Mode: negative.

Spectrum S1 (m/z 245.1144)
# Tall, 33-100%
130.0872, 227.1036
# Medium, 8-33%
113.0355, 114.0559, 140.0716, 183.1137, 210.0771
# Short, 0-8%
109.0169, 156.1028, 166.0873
C10H17N2O5-; most likely C10H18N2O5 as [M-H]-. No structure assigned. Class: Carboxylic acids and derivatives. Eluted at 3.7 min. Energy setting: 30.
Peak formulas, by exact mass: 227.1036 = C10H15N2O4- | 210.0771 = C10H12NO4- | 183.1137 = C9H15N2O2- | 166.0873 = C9H12NO2- | 156.1028 = C8H14NO2- | 140.0716 = C7H10NO2- | 130.0872 = C6H12NO2- | 114.0559 = C5H8NO2- | 113.0355 = C4H5N2O2-
Candidates for C10H18N2O5 [M-H]-, with the chance of each: aspartylleucine, CC(C)CC(NC(=O)C(N)CC(=O)O)C(=O)O 16% | Asp-Ile, CCC(C)C(NC(=O)C(N)CC(=O)O)C(=O)O 14% | other 70%

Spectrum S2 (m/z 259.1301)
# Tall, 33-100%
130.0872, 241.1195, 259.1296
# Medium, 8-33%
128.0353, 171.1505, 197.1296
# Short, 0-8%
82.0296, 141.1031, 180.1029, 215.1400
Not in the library, but it fragments like 2-(3-carboxypropanoylamino)-3-methylpentanoic acid (CCC(C)C(N=C(O)CCC(=O)O)C(=O)O) offset by +29.0265 = +CH3N. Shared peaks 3, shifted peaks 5. Formula C11H20N2O5, [M-H]-. The scaffold is a hypothesis. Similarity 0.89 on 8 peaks. Eluted at 3.7 min. Energy setting: 30.
Peak formulas, by exact mass: 259.1296 = C11H19N2O5- precursor | 241.1195 = C11H17N2O4- | 197.1296 = C10H17N2O2- | 171.1505 = C9H19N2O- | 130.0872 = C6H12NO2- | 128.0353 = C5H6NO3- | 82.0296 = C4H4NO-

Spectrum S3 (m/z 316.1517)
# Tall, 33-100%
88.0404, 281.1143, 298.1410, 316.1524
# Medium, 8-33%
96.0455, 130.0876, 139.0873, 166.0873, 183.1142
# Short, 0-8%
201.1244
C13H22N3O6-; most likely C13H23N3O6 as [M-H]-. No structure assigned. Class: Polypeptides. Eluted at 3.9 min. Energy setting: 30.
Peak formulas, by exact mass: 316.1524 = C13H22N3O6- precursor | 298.1410 = C13H20N3O5- | 281.1143 = C13H17N2O5- | 201.1244 = C9H17N2O3- | 183.1142 = C9H15N2O2- | 166.0873 = C9H12NO2- | 139.0873 = C7H11N2O- | 130.0876 = C6H12NO2- | 96.0455 = C5H6NO- | 88.0404 = C3H6NO2-
Candidates for C13H23N3O6 [M-H]-, with the chance of each: Asp-Leu-Ala, CC(C)CC(NC(=O)C(N)CC(=O)O)C(=O)NC(C)C(=O)O 30% | Asp-Ile-Ala, CCC(C)C(NC(=O)C(N)CC(=O)O)C(=O)NC(C)C(=O)O 12% | other 58%

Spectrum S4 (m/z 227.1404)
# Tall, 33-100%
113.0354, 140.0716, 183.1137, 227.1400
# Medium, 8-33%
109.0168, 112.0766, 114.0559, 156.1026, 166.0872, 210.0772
C11H19N2O3-; most likely C11H20N2O3 as [M-H]-. No structure assigned. Class: Carboxylic acids and derivatives. Eluted at 3.9 min. Energy setting: 30.
Peak formulas, by exact mass: 227.1400 = C11H19N2O3- precursor | 183.1137 = C9H15N2O2- | 166.0872 = C9H12NO2- | 156.1026 = C8H14NO2- | 140.0716 = C7H10NO2- | 114.0559 = C5H8NO2- | 113.0354 = C4H5N2O2- | 112.0766 = C6H10NO- | 109.0168 = C5H3NO2-•
Candidates for C11H20N2O3 [M-H]-, with the chance of each: Leucylproline, CC(C)CC(N)C(=O)N1CCCC1C(=O)O 23% | H-Ile-Pro-OH, CCC(C)C(N)C(=O)N1CCCC1C(=O)O 8% | other 69%

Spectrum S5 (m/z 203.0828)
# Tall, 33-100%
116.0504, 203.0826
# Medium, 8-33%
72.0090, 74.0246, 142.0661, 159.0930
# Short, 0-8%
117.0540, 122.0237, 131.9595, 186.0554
Tryptophan, C11H12N2O2, [M-H]-, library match (level 2). SMILES NC(Cc1c[nH]c2ccccc12)C(=O)O. Compound class: Organoheterocyclic compounds > Indoles and derivatives. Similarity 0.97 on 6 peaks. Eluted at 3.9 min. Energy setting: 30.
Peak formulas, by exact mass: 203.0826 = C11H11N2O2- precursor | 186.0554 = C11H8NO2- | 159.0930 = C10H11N2- | 142.0661 = C10H8N- | 116.0504 = C8H6N- (*c1c[nH]c2ccccc12) | 74.0246 = C2H4NO2- glycinate | 72.0090 = C2H2NO2-

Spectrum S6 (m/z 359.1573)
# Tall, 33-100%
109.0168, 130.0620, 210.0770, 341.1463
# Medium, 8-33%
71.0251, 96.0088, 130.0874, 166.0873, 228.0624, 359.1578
C14H23N4O7-; most likely C14H24N4O7 as [M-H]-. No structure assigned. Class: Polypeptides. Eluted at 3.9 min. Energy setting: 30.
Peak formulas, by exact mass: 359.1578 = C14H23N4O7- precursor | 341.1463 = C14H21N4O6- | 228.0624 = C8H10N3O5- | 210.0770 = C10H12NO4- | 166.0873 = C9H12NO2- | 130.0874 = C6H12NO2- | 130.0620 = C4H8N3O2- | 109.0168 = C5H3NO2-• | 96.0088 = C4H2NO2- | 71.0251 = C2H3N2O-
Candidates for C14H24N4O7 [M-H]-, with the chance of each: Asn-Asp-Ile, CCC(C)C(NC(=O)C(CC(=O)O)NC(=O)C(N)CC(N)=O)C(=O)O 7% | Asn-Asp-Leu, CC(C)CC(NC(=O)C(CC(=O)O)NC(=O)C(N)CC(N)=O)C(=O)O 4% | other 89%

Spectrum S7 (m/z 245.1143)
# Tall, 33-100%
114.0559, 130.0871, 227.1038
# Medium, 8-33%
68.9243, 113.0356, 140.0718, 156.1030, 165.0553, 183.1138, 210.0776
C10H17N2O5-; most likely C10H18N2O5 as [M-H]-. No structure assigned. Class: Carboxylic acids and derivatives. Eluted at 3.9 min. Energy setting: 30.
Peak formulas, by exact mass: 227.1038 = C10H15N2O4- | 210.0776 = C10H12NO4- | 183.1138 = C9H15N2O2- | 165.0553 = C9H9O3- | 156.1030 = C8H14NO2- | 140.0718 = C7H10NO2- | 130.0871 = C6H12NO2- | 114.0559 = C5H8NO2- | 113.0356 = C4H5N2O2-
Candidates for C10H18N2O5 [M-H]-, with the chance of each: aspartylleucine, CC(C)CC(NC(=O)C(N)CC(=O)O)C(=O)O 16% | Asp-Ile, CCC(C)C(NC(=O)C(N)CC(=O)O)C(=O)O 14% | other 70%

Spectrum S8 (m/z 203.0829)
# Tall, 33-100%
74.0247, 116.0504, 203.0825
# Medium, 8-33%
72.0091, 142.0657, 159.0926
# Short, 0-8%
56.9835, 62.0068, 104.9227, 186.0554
Level 2: Tryptophan | C11H12N2O2 | [M-H]- | NC(Cc1c[nH]c2ccccc12)C(=O)O. (Organoheterocyclic compounds > Indoles and derivatives). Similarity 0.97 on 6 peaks. Eluted at 4.2 min. Energy setting: 30.
Peak formulas, by exact mass: 203.0825 = C11H11N2O2- precursor | 186.0554 = C11H8NO2- | 159.0926 = C10H11N2- | 142.0657 = C10H8N- | 116.0504 = C8H6N- (*c1c[nH]c2ccccc12) | 74.0247 = C2H4NO2- glycinate | 72.0091 = C2H2NO2-

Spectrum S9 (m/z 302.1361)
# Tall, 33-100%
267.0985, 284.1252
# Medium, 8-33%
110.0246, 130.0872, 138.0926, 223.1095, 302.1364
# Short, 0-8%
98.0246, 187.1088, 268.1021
C12H20N3O6-; most likely C12H21N3O6 as [M-H]-. No structure assigned. Class: Polypeptides. Eluted at 4.2 min. Energy setting: 30.
Peak formulas, by exact mass: 302.1364 = C12H20N3O6- precursor | 284.1252 = C12H18N3O5- | 267.0985 = C12H15N2O5- | 223.1095 = C11H15N2O3- | 187.1088 = C8H15N2O3- | 138.0926 = C8H12NO- | 130.0872 = C6H12NO2- | 110.0246 = C5H4NO2- | 98.0246 = C4H4NO2-
Candidates for C12H21N3O6 [M-H]-, with the chance of each: Asp-Gly-Leu, CC(C)CC(NC(=O)CNC(=O)C(N)CC(=O)O)C(=O)O 18% | Asp-Gly-Ile, CCC(C)C(NC(=O)CNC(=O)C(N)CC(=O)O)C(=O)O 8% | other 74%

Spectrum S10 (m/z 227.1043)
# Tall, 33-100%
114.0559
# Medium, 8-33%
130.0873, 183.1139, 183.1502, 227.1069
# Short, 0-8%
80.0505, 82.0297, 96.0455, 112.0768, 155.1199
Ion formula C10H15N2O4-; adduct and structure open. Class: Carboxylic acids and derivatives. Possibly formed in the source. Eluted at 4.3 min. Energy setting: 30.
Peak formulas, by exact mass: 183.1139 = C9H15N2O2- | 130.0873 = C6H12NO2- | 114.0559 = C5H8NO2- | 112.0768 = C6H10NO- | 96.0455 = C5H6NO-

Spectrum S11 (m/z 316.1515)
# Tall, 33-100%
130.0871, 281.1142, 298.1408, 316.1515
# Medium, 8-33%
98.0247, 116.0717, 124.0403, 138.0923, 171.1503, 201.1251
C13H22N3O6-; most likely C13H23N3O6 as [M-H]-. No structure assigned. Class: Polypeptides. Eluted at 4.3 min. Energy setting: 30.
Peak formulas, by exact mass: 316.1515 = C13H22N3O6- precursor | 298.1408 = C13H20N3O5- | 281.1142 = C13H17N2O5- | 201.1251 = C9H17N2O3- | 171.1503 = C9H19N2O- | 138.0923 = C8H12NO- | 130.0871 = C6H12NO2- | 124.0403 = C6H6NO2- | 116.0717 = C5H10NO2- | 98.0247 = C4H4NO2-
Candidates for C13H23N3O6 [M-H]-, with the chance of each: Asp-Ala-Ile, CCC(C)C(NC(=O)C(C)NC(=O)C(N)CC(=O)O)C(=O)O 8% | Asp-Ala-Leu, CC(C)CC(NC(=O)C(C)NC(=O)C(N)CC(=O)O)C(=O)O 4% | other 88%

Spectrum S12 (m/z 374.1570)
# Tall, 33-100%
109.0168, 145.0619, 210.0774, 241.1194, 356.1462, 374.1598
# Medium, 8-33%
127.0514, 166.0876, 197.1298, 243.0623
C15H24N3O8-; most likely C15H25N3O8 as [M-H]-. No structure assigned. Class: Polypeptides. Eluted at 4.3 min. Energy setting: 30.
Peak formulas, by exact mass: 374.1598 = C15H24N3O8- precursor | 356.1462 = C15H22N3O7- | 243.0623 = C9H11N2O6- | 241.1194 = C11H17N2O4- | 210.0774 = C10H12NO4- | 197.1298 = C10H17N2O2- | 166.0876 = C9H12NO2- | 145.0619 = C5H9N2O3- | 127.0514 = C5H7N2O2- | 109.0168 = C5H3NO2-•
Candidates for C15H25N3O8 [M-H]-, with the chance of each: Glu-Asp-Ile, CCC(C)C(NC(=O)C(CC(=O)O)NC(=O)C(N)CCC(=O)O)C(=O)O 9% | Glu-Asp-Leu, CC(C)CC(NC(=O)C(CC(=O)O)NC(=O)C(N)CCC(=O)O)C(=O)O 9% | other 82%

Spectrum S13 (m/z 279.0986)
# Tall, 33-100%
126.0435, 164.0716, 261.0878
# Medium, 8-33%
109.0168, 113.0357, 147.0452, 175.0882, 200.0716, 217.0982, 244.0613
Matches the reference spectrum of Asp-Phe. Formula C13H16N2O5, ion [M-H]-, structure NC(CC(=O)O)C(O)=NC(Cc1ccccc1)C(=O)O. No standard was run, so an isomer is possible. Compound class: Organic acids and derivatives > Carboxylic acids and derivatives. Eluted at 4.4 min. Energy setting: 30.
Peak formulas, by exact mass: 261.0878 = C13H13N2O4- | 244.0613 = C13H10NO4- | 217.0982 = C12H13N2O2- | 200.0716 = C12H10NO2- | 175.0882 = C10H11N2O- | 164.0716 = C9H10NO2- | 147.0452 = C9H7O2- (*C(Cc1ccccc1)C(=O)O) | 126.0435 = C5H6N2O2-• | 113.0357 = C4H5N2O2- | 109.0168 = C5H3NO2-•

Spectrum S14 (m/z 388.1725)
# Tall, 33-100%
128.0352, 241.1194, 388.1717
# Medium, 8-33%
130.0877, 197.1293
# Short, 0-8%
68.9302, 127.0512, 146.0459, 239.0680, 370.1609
Ion formula C16H26N3O8-; adduct and structure open. Class: Carboxylic acids and derivatives. Eluted at 4.5 min. Energy setting: 30.
Peak formulas, by exact mass: 388.1717 = C16H26N3O8- precursor | 370.1609 = C16H24N3O7- | 241.1194 = C11H17N2O4- | 239.0680 = C10H11N2O5- | 197.1293 = C10H17N2O2- | 146.0459 = C5H8NO4- | 130.0877 = C6H12NO2- | 128.0352 = C5H6NO3- | 127.0512 = C5H7N2O2-

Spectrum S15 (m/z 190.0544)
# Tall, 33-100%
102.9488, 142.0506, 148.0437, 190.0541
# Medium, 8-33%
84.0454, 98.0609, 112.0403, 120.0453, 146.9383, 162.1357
[M-H]- of N-acetyl-dl-methionine (C7H13NO3S); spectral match. CC(=O)NC(CCSC)C(=O)O. Belongs to Carboxylic acids and derivatives. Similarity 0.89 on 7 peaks. Eluted at 4.5 min. Energy setting: 30.
Peak formulas, by exact mass: 190.0541 = C7H12NO3S- precursor | 148.0437 = C5H10NO2S- | 142.0506 = C6H8NO3- | 112.0403 = C5H6NO2- | 98.0609 = C5H8NO- | 84.0454 = C4H6NO-

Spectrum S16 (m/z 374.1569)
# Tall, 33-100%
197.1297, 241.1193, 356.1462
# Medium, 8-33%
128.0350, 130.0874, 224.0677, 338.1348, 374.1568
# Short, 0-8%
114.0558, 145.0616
C15H24N3O8-; most likely C15H25N3O8 as [M-H]-. No structure assigned. Class: Polypeptides. Eluted at 4.6 min. Energy setting: 30.
Peak formulas, by exact mass: 374.1568 = C15H24N3O8- precursor | 356.1462 = C15H22N3O7- | 338.1348 = C15H20N3O6- | 241.1193 = C11H17N2O4- | 224.0677 = C9H10N3O4- | 197.1297 = C10H17N2O2- | 145.0616 = C5H9N2O3- | 130.0874 = C6H12NO2- | 128.0350 = C5H6NO3- | 114.0558 = C5H8NO2-

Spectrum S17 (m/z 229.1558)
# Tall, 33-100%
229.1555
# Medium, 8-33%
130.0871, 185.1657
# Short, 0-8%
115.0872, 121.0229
C11H21N2O3-; most likely C11H22N2O3 as [M-H]-. No structure assigned. Class: Carboxylic acids and derivatives. Eluted at 4.8 min. Energy setting: 30.
Peak formulas, by exact mass: 229.1555 = C11H21N2O3- precursor | 185.1657 = C10H21N2O- | 130.0871 = C6H12NO2- | 115.0872 = C5H11N2O-
Candidates for C11H22N2O3 [M-H]-, with the chance of each: Valylleucine, CC(C)CC(NC(=O)C(N)C(C)C)C(=O)O 19% | ValylIsoleucine, CCC(C)C(NC(=O)C(N)C(C)C)C(=O)O 10% | other 71%

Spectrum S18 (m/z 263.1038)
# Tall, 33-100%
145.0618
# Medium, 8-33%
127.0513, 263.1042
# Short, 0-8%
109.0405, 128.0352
Phenylacetylglutamine, C13H16N2O4, [M-H]-, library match (level 2). SMILES C(CC(NC(=O)Cc1ccccc1)C(=O)O)C(N)=O. (Organic acids and derivatives / Carboxylic acids and derivatives). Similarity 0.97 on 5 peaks. Eluted at 4.8 min. Energy setting: 30.
Peak formulas, by exact mass: 263.1042 = C13H15N2O4- precursor | 145.0618 = C5H9N2O3- (*NC(CCC(N)=O)C(=O)O) | 128.0352 = C5H6NO3- (*C(CCC(N)=O)C(=O)O) | 127.0513 = C5H7N2O2- | 109.0405 = C5H5N2O-

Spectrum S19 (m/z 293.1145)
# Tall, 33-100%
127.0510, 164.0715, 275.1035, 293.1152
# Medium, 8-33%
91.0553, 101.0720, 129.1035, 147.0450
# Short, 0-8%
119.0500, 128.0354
Ion formula C14H17N2O5-; adduct and structure open. Class: Carboxylic acids and derivatives. Eluted at 4.8 min. Energy setting: 30.
Peak formulas, by exact mass: 293.1152 = C14H17N2O5- precursor | 275.1035 = C14H15N2O4- | 164.0715 = C9H10NO2- | 147.0450 = C9H7O2- | 129.1035 = C6H13N2O- | 128.0354 = C5H6NO3- | 127.0510 = C5H7N2O2- | 119.0500 = C8H7O- | 101.0720 = C4H9N2O- | 91.0553 = C7H7-

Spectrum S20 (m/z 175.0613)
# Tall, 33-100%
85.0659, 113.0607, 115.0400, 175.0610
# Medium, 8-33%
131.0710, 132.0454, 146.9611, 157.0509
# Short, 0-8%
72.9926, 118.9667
[M-H]- of 2-Isopropylmalic acid (C7H12O5); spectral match. CC(C)C(O)(CC(=O)O)C(=O)O. Class: Fatty Acyls. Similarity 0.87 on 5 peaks. Eluted at 4.9 min. Energy setting: 30.
Peak formulas, by exact mass: 175.0610 = C7H11O5- precursor | 157.0509 = C7H9O4- | 131.0710 = C6H11O3- | 115.0400 = C5H7O3- (*C(O)(C(=O)O)C(C)C) | 113.0607 = C6H9O2- | 85.0659 = C5H9O-

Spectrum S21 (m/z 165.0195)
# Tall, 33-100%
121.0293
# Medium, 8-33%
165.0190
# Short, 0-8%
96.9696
C8H5O4-; most likely C8H6O4 as [M-H]-. No structure assigned. Eluted at 5.0 min. Energy setting: 30.
Peak formulas, by exact mass: 165.0190 = C8H5O4- precursor | 121.0293 = C7H5O2-
Candidates for C8H6O4 [M-H]-, with the chance of each: Terephthalic acid, O=C(O)c1ccc(C(=O)O)cc1 48% | other 52%

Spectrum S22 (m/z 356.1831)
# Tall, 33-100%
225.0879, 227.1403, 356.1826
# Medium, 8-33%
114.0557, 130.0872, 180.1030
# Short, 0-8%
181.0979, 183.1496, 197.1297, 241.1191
Best ion formula, uncertain: C16H26N3O6-. Eluted at 5.0 min. Energy setting: 30.
Peak formulas, by exact mass: 356.1826 = C16H26N3O6- precursor | 241.1191 = C11H17N2O4- | 227.1403 = C11H19N2O3- | 225.0879 = C10H13N2O4- | 197.1297 = C10H17N2O2- | 183.1496 = C10H19N2O- | 181.0979 = C9H13N2O2- | 180.1030 = C10H14NO2- | 130.0872 = C6H12NO2- | 114.0557 = C5H8NO2-

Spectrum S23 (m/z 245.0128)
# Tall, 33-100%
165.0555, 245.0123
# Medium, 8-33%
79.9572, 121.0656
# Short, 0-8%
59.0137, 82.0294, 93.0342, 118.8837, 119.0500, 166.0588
C9H9O6S-; most likely C9H10O6S as [M-H]-. No structure assigned. Eluted at 5.0 min. Energy setting: 30.
Peak formulas, by exact mass: 245.0123 = C9H9O6S- precursor | 165.0555 = C9H9O3- | 121.0656 = C8H9O- | 119.0500 = C8H7O- | 59.0137 = C2H3O2-
Candidates for C9H10O6S [M-H]-, with the chance of each: 2-[4-(sulfooxy)phenyl]propanoic acid, CC(C(=O)O)c1ccc(OS(=O)(=O)O)cc1 13% | 3-[4-(sulfooxy)phenyl]propanoic acid, O=C(O)CCc1ccc(OS(=O)(=O)O)cc1 12% | 3-(3-Hydroxyphenyl)propionic acid sulfate, O=C(O)CCc1cccc(OS(=O)(=O)O)c1 11% | other 64%

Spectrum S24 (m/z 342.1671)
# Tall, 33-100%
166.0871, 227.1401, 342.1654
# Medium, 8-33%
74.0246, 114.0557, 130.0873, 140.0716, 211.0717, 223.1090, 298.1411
Best ion formula, uncertain: C15H24N3O6-. Eluted at 5.1 min. Energy setting: 30.
Peak formulas, by exact mass: 342.1654 = C15H24N3O6- precursor | 298.1411 = C13H20N3O5- | 227.1401 = C11H19N2O3- | 223.1090 = C11H15N2O3- | 211.0717 = C9H11N2O4- | 166.0871 = C9H12NO2- | 140.0716 = C7H10NO2- | 130.0873 = C6H12NO2- | 114.0557 = C5H8NO2- | 74.0246 = C2H4NO2-
Candidates for C15H25N3O6 [M-H]-, with the chance of each: Asp-Leu-Pro, CC(C)CC(NC(=O)C(N)CC(=O)O)C(=O)N1CCCC1C(=O)O 16% | Asp-Pro-Ile, CCC(C)C(NC(=O)C1CCCN1C(=O)C(N)CC(=O)O)C(=O)O 9% | Asp-Ile-Pro, CCC(C)C(NC(=O)C(N)CC(=O)O)C(=O)N1CCCC1C(=O)O 6% | Asp-Pro-Leu, CC(C)CC(NC(=O)C1CCCN1C(=O)C(N)CC(=O)O)C(=O)O 6% | other 63%

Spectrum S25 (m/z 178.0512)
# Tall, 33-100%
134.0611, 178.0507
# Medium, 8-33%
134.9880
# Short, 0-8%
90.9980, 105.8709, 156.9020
C9H8NO3-; most likely C9H9NO3 as [M-H]-. No structure assigned. Eluted at 5.2 min. Energy setting: 30.
Peak formulas, by exact mass: 178.0507 = C9H8NO3- precursor | 134.0611 = C8H8NO-
Candidates for C9H9NO3 [M-H]-, with the chance of each: 4-Acetamidobenzoic acid, CC(=O)Nc1ccc(C(=O)O)cc1 16% | Hippuric acid, O=C(O)CNC(=O)c1ccccc1 8% | other 76%

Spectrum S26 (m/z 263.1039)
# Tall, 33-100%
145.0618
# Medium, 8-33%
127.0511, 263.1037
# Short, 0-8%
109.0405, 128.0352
Putatively Phenylacetylglutamine (C13H16N2O4, [M-H]-): NC(=O)CCC(NC(=O)Cc1ccccc1)C(=O)O. (Organic acids and derivatives / Carboxylic acids and derivatives). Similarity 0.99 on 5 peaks. Eluted at 5.3 min. Energy setting: 30.
Peak formulas, by exact mass: 263.1037 = C13H15N2O4- precursor | 145.0618 = C5H9N2O3- (*NC(CCC(N)=O)C(=O)O) | 128.0352 = C5H6NO3- (*C(CCC(N)=O)C(=O)O) | 127.0511 = C5H7N2O2- | 109.0405 = C5H5N2O-

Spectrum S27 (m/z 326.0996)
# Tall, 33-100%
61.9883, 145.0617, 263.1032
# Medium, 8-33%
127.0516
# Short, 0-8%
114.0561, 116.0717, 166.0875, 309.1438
Precursor ion composition C13H16N3O7-; no structure assigned. Eluted at 5.4 min. Energy setting: 30.
Peak formulas, by exact mass: 166.0875 = C9H12NO2- | 145.0617 = C5H9N2O3- | 127.0516 = C5H7N2O2- | 116.0717 = C5H10NO2- | 114.0561 = C5H8NO2-

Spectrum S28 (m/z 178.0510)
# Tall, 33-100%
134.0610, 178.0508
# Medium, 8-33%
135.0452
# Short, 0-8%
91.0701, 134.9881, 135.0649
C9H8NO3-; most likely C9H9NO3 as [M-H]-. No structure assigned. Eluted at 5.7 min. Energy setting: 30.
Peak formulas, by exact mass: 178.0508 = C9H8NO3- precursor | 135.0452 = C8H7O2- | 134.0610 = C8H8NO-

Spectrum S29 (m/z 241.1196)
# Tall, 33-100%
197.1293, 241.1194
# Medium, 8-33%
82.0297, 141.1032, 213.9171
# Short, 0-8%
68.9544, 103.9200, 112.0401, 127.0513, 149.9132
C11H17N2O4-; most likely C11H18N2O4 as [M-H]-. No structure assigned. Class: Carboxylic acids and derivatives. Eluted at 6.1 min. Energy setting: 30.
Peak formulas, by exact mass: 241.1194 = C11H17N2O4- precursor | 197.1293 = C10H17N2O2- | 141.1032 = C7H13N2O- | 127.0513 = C5H7N2O2- | 112.0401 = C5H6NO2- | 82.0297 = C4H4NO-
Candidates for C11H18N2O4 [M-H]-, with the chance of each: Pyroglutamylleucine, CC(C)CC(NC(=O)C1CCC(=O)N1)C(=O)O 41% | PyroglutamylIsoleucine, CCC(C)C(NC(=O)C1CCC(=O)N1)C(=O)O 28% | 2-[(5-oxopyrrolidine-2-carbonyl)amino]hexanoic acid, CCCCC(NC(=O)C1CCC(=O)N1)C(=O)O 5% | other 26%

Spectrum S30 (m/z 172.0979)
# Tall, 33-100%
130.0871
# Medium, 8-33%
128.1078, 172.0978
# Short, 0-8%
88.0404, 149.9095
C8H14NO3-; most likely C8H15NO3 as [M-H]-. No structure assigned. Class: Carboxylic acids and derivatives. Eluted at 6.3 min. Energy setting: 30.
Peak formulas, by exact mass: 172.0978 = C8H14NO3- precursor | 130.0871 = C6H12NO2- | 128.1078 = C7H14NO-
Candidates for C8H15NO3 [M-H]-, with the chance of each: N-acetyl-l-leucine, CC(=O)NC(CC(C)C)C(=O)O 42% | N-Acetyl-allo-isoleucine, CCC(C)C(NC(C)=O)C(=O)O 8% | other 50%

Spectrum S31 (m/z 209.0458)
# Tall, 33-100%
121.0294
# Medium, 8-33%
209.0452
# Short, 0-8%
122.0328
C10H9O5-; most likely C10H10O5 as [M-H]-. No structure assigned. Class: Benzene and substituted derivatives. Eluted at 6.4 min. Energy setting: 30.
Peak formulas, by exact mass: 209.0452 = C10H9O5- precursor | 121.0294 = C7H5O2-
Candidates for C10H10O5 [M-H]-, with the chance of each: 4-[(2-hydroxyethoxy)carbonyl]benzoic acid, O=C(O)c1ccc(C(=O)OCCO)cc1 48% | other 52%

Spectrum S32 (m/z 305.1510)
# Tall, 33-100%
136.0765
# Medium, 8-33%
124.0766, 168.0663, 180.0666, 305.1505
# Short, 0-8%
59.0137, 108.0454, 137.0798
Ion formula C16H21N2O4-; adduct and structure open. Eluted at 7.2 min. Energy setting: 30.
Peak formulas, by exact mass: 305.1505 = C16H21N2O4- precursor | 180.0666 = C9H10NO3- | 168.0663 = C8H10NO3- | 136.0765 = C8H10NO- | 124.0766 = C7H10NO- | 108.0454 = C6H6NO-

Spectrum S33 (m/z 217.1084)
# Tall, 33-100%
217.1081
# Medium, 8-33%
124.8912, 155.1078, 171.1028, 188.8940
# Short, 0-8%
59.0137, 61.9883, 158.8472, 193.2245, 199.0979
Ion formula C10H17O5-; adduct and structure open. Eluted at 7.4 min. Energy setting: 30.
Peak formulas, by exact mass: 217.1081 = C10H17O5- precursor | 199.0979 = C10H15O4- | 171.1028 = C9H15O3- | 155.1078 = C9H15O2- | 59.0137 = C2H3O2-

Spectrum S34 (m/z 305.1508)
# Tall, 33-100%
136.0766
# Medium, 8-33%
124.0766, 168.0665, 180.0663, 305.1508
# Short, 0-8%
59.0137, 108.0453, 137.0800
Ion formula C16H21N2O4-; adduct and structure open. Eluted at 7.7 min. Energy setting: 30.
Peak formulas, by exact mass: 305.1508 = C16H21N2O4- precursor | 180.0663 = C9H10NO3- | 168.0665 = C8H10NO3- | 136.0766 = C8H10NO- | 124.0766 = C7H10NO-

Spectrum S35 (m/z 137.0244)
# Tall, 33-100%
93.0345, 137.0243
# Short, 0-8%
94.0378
Ion formula C7H5O3-; adduct and structure open. Eluted at 8.1 min. Energy setting: 30.
Peak formulas, by exact mass: 137.0243 = C7H5O3- precursor | 93.0345 = C6H5O-

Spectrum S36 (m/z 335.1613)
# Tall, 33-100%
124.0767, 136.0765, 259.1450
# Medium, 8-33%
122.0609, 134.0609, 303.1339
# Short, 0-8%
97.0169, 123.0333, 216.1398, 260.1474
C17H23N2O5-; most likely C17H24N2O5 as [M-H]-. No structure assigned. Eluted at 8.2 min. Energy setting: 30.
Peak formulas, by exact mass: 303.1339 = C16H19N2O4- | 259.1450 = C15H19N2O2- | 216.1398 = C14H18NO- | 136.0765 = C8H10NO- | 134.0609 = C8H8NO- | 124.0767 = C7H10NO- | 122.0609 = C7H8NO-

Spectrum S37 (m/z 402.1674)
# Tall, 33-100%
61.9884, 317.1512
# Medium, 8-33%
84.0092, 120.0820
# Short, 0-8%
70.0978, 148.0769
Best ion formula, uncertain: C20H24N3O6-. Eluted at 8.8 min. Energy setting: 30.
Peak formulas, by exact mass: 317.1512 = C17H21N2O4- | 148.0769 = C9H10NO- | 120.0820 = C8H10N- | 84.0092 = C3H2NO2-

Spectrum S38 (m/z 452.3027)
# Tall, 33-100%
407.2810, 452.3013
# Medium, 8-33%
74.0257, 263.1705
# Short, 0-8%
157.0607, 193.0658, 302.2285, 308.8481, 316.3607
Not annotated. Eluted at 9.8 min. Energy setting: 30.

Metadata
Instrument: Thermo Scientific Q Exactive Plus
